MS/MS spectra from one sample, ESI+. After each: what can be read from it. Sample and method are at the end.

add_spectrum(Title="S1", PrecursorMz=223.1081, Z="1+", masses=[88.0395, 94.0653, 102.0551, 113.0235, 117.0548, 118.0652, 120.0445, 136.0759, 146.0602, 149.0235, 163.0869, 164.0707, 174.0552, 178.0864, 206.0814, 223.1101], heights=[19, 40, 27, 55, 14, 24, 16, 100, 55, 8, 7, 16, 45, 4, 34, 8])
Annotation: C11H15N2O3+; most likely C11H14N2O3 as [M+H]+. No structure assigned. Class: Organooxygen compounds. RT 2.8 min.
Assigned peaks: 88.0395 C3H6NO2+; 94.0653 C6H8N+; 102.0551 C4H8NO2+; 113.0235 C5H5O3+; 117.0548 C5H9O3+; 118.0652 C8H8N+; 120.0445 C7H6NO+; 136.0759 C8H10NO+ (loss of C3H5NO2); 146.0602 C9H8NO+ (loss of C2H7NO2); 149.0235 C8H5O3+ (loss of C3H10N2); 163.0869 C9H11N2O+ (loss of C2H4O2); 164.0707 C9H10NO2+ (loss of C2H5NO); 174.0552 C10H8NO2+ (loss of CH7NO); 206.0814 C11H12NO3+ (loss of NH3); 223.1101 C11H15N2O3+ (precursor)
Chance of each structure for C11H14N2O3 [M+H]+: methyl 2-amino-4-(2-aminophenyl)-4-oxobutanoate, COC(=O)C(N)CC(=O)c1ccccc1N (in silico), p=22%; other, p=78%

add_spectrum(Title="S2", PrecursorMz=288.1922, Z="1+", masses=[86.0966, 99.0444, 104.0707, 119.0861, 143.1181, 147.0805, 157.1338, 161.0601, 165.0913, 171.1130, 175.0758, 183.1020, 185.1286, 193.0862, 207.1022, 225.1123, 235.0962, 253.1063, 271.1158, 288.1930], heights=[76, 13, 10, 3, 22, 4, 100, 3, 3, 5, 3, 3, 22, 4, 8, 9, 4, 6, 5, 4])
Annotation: C13H26N3O4+; most likely C13H25N3O4 as [M+H]+. No structure assigned. Class: Polypeptides. RT 2.9 min.
Assigned peaks: 86.0966 C5H12N+; 99.0444 C5H7O2+; 104.0707 C4H10NO2+; 143.1181 C7H15N2O+; 157.1338 C8H17N2O+; 171.1130 C8H15N2O2+; 185.1286 C9H17N2O2+; 288.1930 C13H26N3O4+ (precursor)

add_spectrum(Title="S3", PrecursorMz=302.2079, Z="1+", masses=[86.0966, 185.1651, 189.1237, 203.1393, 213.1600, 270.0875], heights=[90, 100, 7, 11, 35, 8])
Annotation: C14H28N3O4+; most likely C14H27N3O4 as [M+H]+. No structure assigned. Class: Polypeptides. RT 2.9 min.
Assigned peaks: 86.0966 C5H12N+; 185.1651 C10H21N2O+; 189.1237 C8H17N2O3+; 203.1393 C9H19N2O3+ (loss of C5H9NO); 213.1600 C11H21N2O2+ (loss of C3H7NO2)

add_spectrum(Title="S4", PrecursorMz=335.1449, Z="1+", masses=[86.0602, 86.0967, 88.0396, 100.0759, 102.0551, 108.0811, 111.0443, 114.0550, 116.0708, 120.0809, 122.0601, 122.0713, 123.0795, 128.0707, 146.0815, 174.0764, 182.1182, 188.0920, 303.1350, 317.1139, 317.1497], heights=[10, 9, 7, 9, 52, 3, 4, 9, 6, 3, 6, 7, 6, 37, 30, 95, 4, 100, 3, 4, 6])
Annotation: C13H23N2O8+; most likely C13H22N2O8 as [M+H]+. No structure assigned. Class: Carboxylic acids and derivatives. RT 2.8 min.
Assigned peaks: 86.0602 C4H8NO+; 86.0967 C5H12N+; 88.0396 C3H6NO2+; 100.0759 C5H10NO+; 102.0551 C4H8NO2+; 114.0550 C5H8NO2+; 116.0708 C5H10NO2+; 122.0601 C7H8NO+; 128.0707 C6H10NO2+; 146.0815 C6H12NO3+; 174.0764 C7H12NO4+; 182.1182 C10H16NO2+; 188.0920 C8H14NO4+
Chance of each structure for C13H22N2O8 [M+H]+: COC(=O)CN(CCN(CC(=O)OC)CC(=O)OC)CC(=O)O, p=31%; other, p=69%

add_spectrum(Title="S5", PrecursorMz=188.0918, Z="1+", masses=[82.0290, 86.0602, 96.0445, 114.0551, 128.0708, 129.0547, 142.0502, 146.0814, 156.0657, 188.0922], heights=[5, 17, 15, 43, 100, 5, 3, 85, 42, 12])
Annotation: Composition C8H14NO4+; not identified further. RT 2.8 min.
Assigned peaks: 82.0290 C4H4NO+; 86.0602 C4H8NO+; 96.0445 C5H6NO+ (loss of C3H8O3); 114.0551 C5H8NO2+ (loss of C3H6O2); 128.0708 C6H10NO2+ (loss of C2H4O2); 129.0547 C6H9O3+ (loss of C2H5NO); 146.0814 C6H12NO3+ (loss of C2H2O); 156.0657 C7H10NO3+ (loss of CH4O); 188.0922 C8H14NO4+ (precursor)

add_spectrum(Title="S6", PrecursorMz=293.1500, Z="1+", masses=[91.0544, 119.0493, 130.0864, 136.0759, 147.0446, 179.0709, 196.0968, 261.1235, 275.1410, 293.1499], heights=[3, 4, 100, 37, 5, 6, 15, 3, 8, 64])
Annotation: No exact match. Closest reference: tyrosyl-proline, NC(Cc1ccc(O)cc1)C(=O)N1CCCC1C(=O)O ([M+H]+ 279.1339), shifted by +14.0157 (+CH2). That gives C15H20N2O4 ([M+H]+). The link is tentative. RT 2.9 min.
Assigned peaks: 91.0544 C7H7+; 119.0493 C8H7O+; 130.0864 C6H12NO2+; 136.0759 C8H10NO+; 147.0446 C9H7O2+; 293.1499 C15H21N2O4+ (precursor)

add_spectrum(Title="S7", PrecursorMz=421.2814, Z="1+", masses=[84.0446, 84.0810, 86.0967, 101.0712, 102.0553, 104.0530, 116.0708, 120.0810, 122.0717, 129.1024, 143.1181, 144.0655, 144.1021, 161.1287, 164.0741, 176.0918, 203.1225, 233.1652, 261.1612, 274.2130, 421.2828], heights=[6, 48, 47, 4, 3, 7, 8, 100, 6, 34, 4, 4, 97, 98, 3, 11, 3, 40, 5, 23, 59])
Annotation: C22H37N4O4+; most likely C22H36N4O4 as [M+H]+. No structure assigned. Class: Polypeptides. RT 2.9 min.
Assigned peaks: 84.0446 C4H6NO+; 84.0810 C5H10N+; 86.0967 C5H12N+; 116.0708 C5H10NO2+; 120.0810 C8H10N+; 122.0717 C6H8N3+; 129.1024 C6H13N2O+; 144.1021 C7H14NO2+; 161.1287 C7H17N2O2+; 176.0918 C7H14NO4+; 233.1652 C14H21N2O+; 274.2130 C13H28N3O3+; 421.2828 C22H37N4O4+ (precursor)

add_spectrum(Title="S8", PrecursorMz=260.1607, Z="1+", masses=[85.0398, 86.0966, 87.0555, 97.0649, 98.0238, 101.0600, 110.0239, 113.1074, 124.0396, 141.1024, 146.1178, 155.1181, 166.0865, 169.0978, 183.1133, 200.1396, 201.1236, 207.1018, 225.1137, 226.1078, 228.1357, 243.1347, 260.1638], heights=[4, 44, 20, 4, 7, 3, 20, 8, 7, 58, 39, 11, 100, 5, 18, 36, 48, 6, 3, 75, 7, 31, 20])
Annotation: C11H22N3O4+; most likely C11H21N3O4 as [M+H]+. No structure assigned. Class: Carboxylic acids and derivatives. RT 2.9 min.
Assigned peaks: 85.0398 C3H5N2O+; 86.0966 C5H12N+; 87.0555 C3H7N2O+; 98.0238 C4H4NO2+; 110.0239 C5H4NO2+; 113.1074 C6H13N2+; 124.0396 C6H6NO2+; 141.1024 C7H13N2O+; 146.1178 C7H16NO2+; 155.1181 C8H15N2O+; 166.0865 C9H12NO2+ (loss of C2H10N2O2); 169.0978 C8H13N2O2+ (loss of C3H9NO2); 183.1133 C9H15N2O2+ (loss of C2H7NO2); 200.1396 C9H18N3O2+ (loss of C2H4O2); 201.1236 C9H17N2O3+ (loss of C2H5NO); 243.1347 C11H19N2O4+ (loss of NH3); 260.1638 C11H22N3O4+ (precursor)
Chance of each structure for C11H21N3O4 [M+H]+: CCC(C)C(NC(=O)C(N)CC(N)=O)C(=O)OC (in silico), p=10%; other, p=90%

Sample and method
Source: Pseudo-nitzschia cuspidata
Acquired on: Q Exactive
Run details: method: Q Exactive; treatment: jasmonic acid
Study: 220420 PcuspJA EnvMetabOrbi
